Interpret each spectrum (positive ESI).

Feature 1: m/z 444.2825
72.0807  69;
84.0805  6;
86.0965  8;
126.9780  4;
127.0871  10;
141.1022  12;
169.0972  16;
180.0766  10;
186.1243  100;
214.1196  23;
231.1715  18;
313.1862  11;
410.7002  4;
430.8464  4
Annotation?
C20H38N5O6+; most likely C20H37N5O6 as [M+H]+. No structure assigned. Estimated probability 0.94. Observed at 3.9 min.

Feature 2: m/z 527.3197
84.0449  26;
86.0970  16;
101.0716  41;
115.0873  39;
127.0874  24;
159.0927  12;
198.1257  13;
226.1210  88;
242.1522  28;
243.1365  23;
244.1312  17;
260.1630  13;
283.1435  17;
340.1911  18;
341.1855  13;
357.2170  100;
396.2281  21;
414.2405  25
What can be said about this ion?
Main product ions: 357.2170 C21H29N2O3+, 101.0716 C4H9N2O+. C24H43N6O7+; most likely C24H42N6O7 as [M+H]+. No structure assigned. Class: Polypeptides. Estimated probability 1.00. Observed at 3.9 min.

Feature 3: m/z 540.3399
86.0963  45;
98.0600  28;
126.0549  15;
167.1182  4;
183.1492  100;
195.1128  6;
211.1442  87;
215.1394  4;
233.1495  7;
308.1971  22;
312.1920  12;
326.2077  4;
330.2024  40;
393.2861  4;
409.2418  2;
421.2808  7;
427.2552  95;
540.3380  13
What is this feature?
C26H46N5O7+; most likely C26H45N5O7 as [M+H]+. No structure assigned. Class: Polypeptides. Estimated probability 1.00. Observed at 3.9 min.
Candidates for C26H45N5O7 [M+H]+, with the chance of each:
- 0.46 CCC(C)C(N)C(=O)N1CCCC1C(=O)N1CCCC1C(=O)NC(CC(C)C)C(=O)NC(C(=O)O)C(C)O
- 0.04 CCC(C)C(N)C(=O)N1CCCC1C(=O)N1CCCC1C(=O)NC(C(=O)NC(C(=O)O)C(C)O)C(C)CC (in silico)
- 0.03 CC(C)CC(N)C(=O)N1CCCC1C(=O)N1CCCC1C(=O)NC(CC(C)C)C(=O)NC(C(=O)O)C(C)O (in silico)
- 0.47 other

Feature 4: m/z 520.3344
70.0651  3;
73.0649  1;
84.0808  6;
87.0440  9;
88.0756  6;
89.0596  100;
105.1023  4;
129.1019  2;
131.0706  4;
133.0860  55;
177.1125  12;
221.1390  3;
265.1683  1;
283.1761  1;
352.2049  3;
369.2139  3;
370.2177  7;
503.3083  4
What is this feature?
Ion formula C22H50NO12+; adduct and structure open. Class: Organooxygen compounds. Estimated probability 0.98. Observed at 4.0 min.

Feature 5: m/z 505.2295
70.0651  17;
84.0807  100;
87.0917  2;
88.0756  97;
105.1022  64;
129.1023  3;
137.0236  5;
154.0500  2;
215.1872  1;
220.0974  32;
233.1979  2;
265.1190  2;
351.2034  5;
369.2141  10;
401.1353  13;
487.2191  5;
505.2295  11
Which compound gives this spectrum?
Peaks explained: 220.0974 C12H14NO3+, 105.1022 C4H13N2O+, 88.0756 C4H10NO+, 84.0807 C5H10N+. C24H33N4O8+; most likely C24H32N4O8 as [M+H]+. No structure assigned. Class: Benzene and substituted derivatives. Estimated probability 0.98. Observed at 4.0 min.

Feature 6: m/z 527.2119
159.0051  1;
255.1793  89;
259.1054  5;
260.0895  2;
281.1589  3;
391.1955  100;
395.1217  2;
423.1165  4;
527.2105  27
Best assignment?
C24H32N4NaO8+; most likely C24H32N4O8 as [M+Na]+. No structure assigned. This ion alone may not settle the call. Estimated probability 0.92. Observed at 4.0 min.

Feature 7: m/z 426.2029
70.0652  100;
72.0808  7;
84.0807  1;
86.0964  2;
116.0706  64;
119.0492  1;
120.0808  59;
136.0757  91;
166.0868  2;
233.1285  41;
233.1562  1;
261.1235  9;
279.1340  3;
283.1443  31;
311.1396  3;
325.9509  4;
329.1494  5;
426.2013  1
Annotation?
C23H28N3O5+; most likely C23H27N3O5 as [M+H]+. No structure assigned. Class: Carboxylic acids and derivatives. Estimated probability 0.98. Observed at 4.0 min.
Candidates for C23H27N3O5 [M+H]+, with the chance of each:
- 0.54 Phe-Tyr-Pro, NC(Cc1ccccc1)C(=O)NC(Cc1ccc(O)cc1)C(=O)N1CCCC1C(=O)O
- 0.46 other

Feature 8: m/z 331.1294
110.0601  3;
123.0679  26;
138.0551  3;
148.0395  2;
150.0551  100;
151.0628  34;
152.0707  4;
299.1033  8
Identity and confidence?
Fragments: 299.1033 C16H15N2O4+, 152.0707 C8H10NO2+, 150.0551 C8H8NO2+. Formula only (level 4): C17H18N2O5, [M+H]+. Observed at 4.0 min.

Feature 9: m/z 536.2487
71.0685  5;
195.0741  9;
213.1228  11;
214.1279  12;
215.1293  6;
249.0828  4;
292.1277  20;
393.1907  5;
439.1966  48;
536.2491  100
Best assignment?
C26H35N5NaO6+; most likely C26H35N5O6 as [M+Na]+. No structure assigned. Class: Polypeptides. This ion alone may not settle the call. Estimated probability 0.93. Observed at 4.0 min.

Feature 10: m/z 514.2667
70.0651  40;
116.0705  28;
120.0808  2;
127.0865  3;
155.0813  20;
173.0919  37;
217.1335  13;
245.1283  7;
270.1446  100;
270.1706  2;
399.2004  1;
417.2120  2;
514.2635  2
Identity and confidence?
Ion formula C26H36N5O6+; adduct and structure open. Class: Polypeptides. Estimated probability 1.00. Observed at 4.1 min.

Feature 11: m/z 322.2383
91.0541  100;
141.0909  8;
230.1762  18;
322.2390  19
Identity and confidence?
Main product ions: 141.0909 C8H13O2+, 91.0541 C7H7+. Ion formula C19H32NO3+; adduct and structure open. Estimated probability 0.99. Observed at 4.1 min.

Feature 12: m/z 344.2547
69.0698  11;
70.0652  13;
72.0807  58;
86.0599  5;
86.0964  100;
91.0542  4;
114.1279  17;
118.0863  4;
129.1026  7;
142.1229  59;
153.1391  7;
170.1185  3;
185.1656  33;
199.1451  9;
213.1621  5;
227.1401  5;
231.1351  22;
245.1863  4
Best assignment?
C17H34N3O4+; most likely C17H33N3O4 as [M+H]+. No structure assigned. Estimated probability 0.92. Observed at 4.1 min.

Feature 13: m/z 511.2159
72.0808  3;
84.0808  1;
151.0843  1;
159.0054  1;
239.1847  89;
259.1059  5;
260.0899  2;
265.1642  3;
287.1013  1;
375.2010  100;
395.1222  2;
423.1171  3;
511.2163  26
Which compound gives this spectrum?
C24H32N4NaO7+; most likely C24H32N4O7 as [M+Na]+. No structure assigned. Estimated probability 0.97. Observed at 4.1 min.
Candidates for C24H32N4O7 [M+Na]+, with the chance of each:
- 0.43 Cepaciachelin, NCCCCNC(=O)C(CCCCNC(=O)c1cccc(O)c1O)NC(=O)c1cccc(O)c1O
- 0.57 other

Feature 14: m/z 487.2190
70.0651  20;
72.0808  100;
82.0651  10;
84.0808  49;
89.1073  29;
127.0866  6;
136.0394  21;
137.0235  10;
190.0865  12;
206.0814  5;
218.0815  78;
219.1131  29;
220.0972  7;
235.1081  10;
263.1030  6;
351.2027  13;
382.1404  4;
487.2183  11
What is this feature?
Assigned ions: 219.1131 C12H15N2O2+, 218.0815 C12H12NO3+, 136.0394 C7H6NO2+, 89.1073 C4H13N2+, 84.0808 C5H10N+, 72.0808 C4H10N+. C24H31N4O7+; most likely C24H30N4O7 as [M+H]+. No structure assigned. Class: Benzene and substituted derivatives. Estimated probability 0.95. Observed at 4.1 min.

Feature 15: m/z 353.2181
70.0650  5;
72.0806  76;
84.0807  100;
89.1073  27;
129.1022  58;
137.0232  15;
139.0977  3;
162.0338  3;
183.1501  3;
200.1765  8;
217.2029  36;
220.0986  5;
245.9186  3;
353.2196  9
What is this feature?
C17H29N4O4+; most likely C17H28N4O4 as [M+H]+. No structure assigned. Class: Carboxylic acids and derivatives. Estimated probability 0.99. Observed at 4.1 min.
Candidates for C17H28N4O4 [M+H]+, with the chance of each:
- 0.13 NCCCCNC(=O)C(N)CCCCNC(=O)c1cccc(O)c1O (in silico)
- 0.87 other

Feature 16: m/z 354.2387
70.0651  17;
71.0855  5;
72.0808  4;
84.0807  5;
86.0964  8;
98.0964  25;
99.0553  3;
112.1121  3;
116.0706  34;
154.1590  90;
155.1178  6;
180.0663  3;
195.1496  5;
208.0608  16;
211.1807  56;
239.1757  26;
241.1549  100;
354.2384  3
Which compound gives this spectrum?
C18H32N3O4+; most likely C18H31N3O4 as [M+H]+. No structure assigned. Class: Carboxylic acids and derivatives. Estimated probability 0.96. Observed at 4.1 min.

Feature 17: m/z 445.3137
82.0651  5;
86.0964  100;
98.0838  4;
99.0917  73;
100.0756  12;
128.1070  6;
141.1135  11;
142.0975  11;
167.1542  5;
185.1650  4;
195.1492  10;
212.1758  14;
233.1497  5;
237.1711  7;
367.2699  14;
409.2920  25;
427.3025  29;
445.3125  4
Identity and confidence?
C20H41N6O5+; most likely C20H40N6O5 as [M+H]+. No structure assigned. Class: Carboxylic acids and derivatives. Estimated probability 0.98. Observed at 4.1 min.

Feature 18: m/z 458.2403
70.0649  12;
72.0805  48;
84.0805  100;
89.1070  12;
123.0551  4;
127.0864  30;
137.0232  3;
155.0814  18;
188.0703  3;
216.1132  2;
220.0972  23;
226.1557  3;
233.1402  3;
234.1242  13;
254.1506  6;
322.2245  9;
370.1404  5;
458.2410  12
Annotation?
Fragment formulas: 84.0805 C5H10N+, 72.0805 C4H10N+. C23H32N5O5+; most likely C23H31N5O5 as [M+H]+. No structure assigned. Estimated probability 0.95. Observed at 4.2 min.
Candidates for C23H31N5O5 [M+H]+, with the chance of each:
- 0.17 NCCCCNC(=O)C(CCCCNC(=O)c1cccc(O)c1O)NC(=O)c1cccnc1 (in silico)
- 0.83 other

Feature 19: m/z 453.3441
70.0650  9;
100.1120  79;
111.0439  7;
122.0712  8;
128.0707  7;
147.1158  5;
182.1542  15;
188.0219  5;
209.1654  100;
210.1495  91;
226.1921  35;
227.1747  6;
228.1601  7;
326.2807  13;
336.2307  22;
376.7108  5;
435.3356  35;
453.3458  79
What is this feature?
Fragment formulas: 210.1495 C12H20NO2+, 209.1654 C12H21N2O+, 100.1120 C6H14N+. Ion formula C24H45N4O4+; adduct and structure open. Class: Lactams. Estimated probability 1.00. Observed at 4.2 min.

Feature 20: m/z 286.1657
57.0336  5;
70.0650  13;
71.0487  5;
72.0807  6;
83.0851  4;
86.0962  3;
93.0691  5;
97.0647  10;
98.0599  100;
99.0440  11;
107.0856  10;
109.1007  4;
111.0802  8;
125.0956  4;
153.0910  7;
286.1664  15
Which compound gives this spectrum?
Fragments: 111.0802 C7H11O+, 107.0856 C8H11+, 99.0440 C5H7O2+, 98.0599 C5H8NO+, 97.0647 C6H9O+, 70.0650 C4H8N+. Ion formula C14H24NO5+; adduct and structure open. Estimated probability 0.98. Observed at 4.3 min.

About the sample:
Source: Burkholderia
MS platform: Orbitrap ID-X
Sample metadata: extract: butanol; method: Orbitrap ID-X LC-MS/MS; medium: M9
Project: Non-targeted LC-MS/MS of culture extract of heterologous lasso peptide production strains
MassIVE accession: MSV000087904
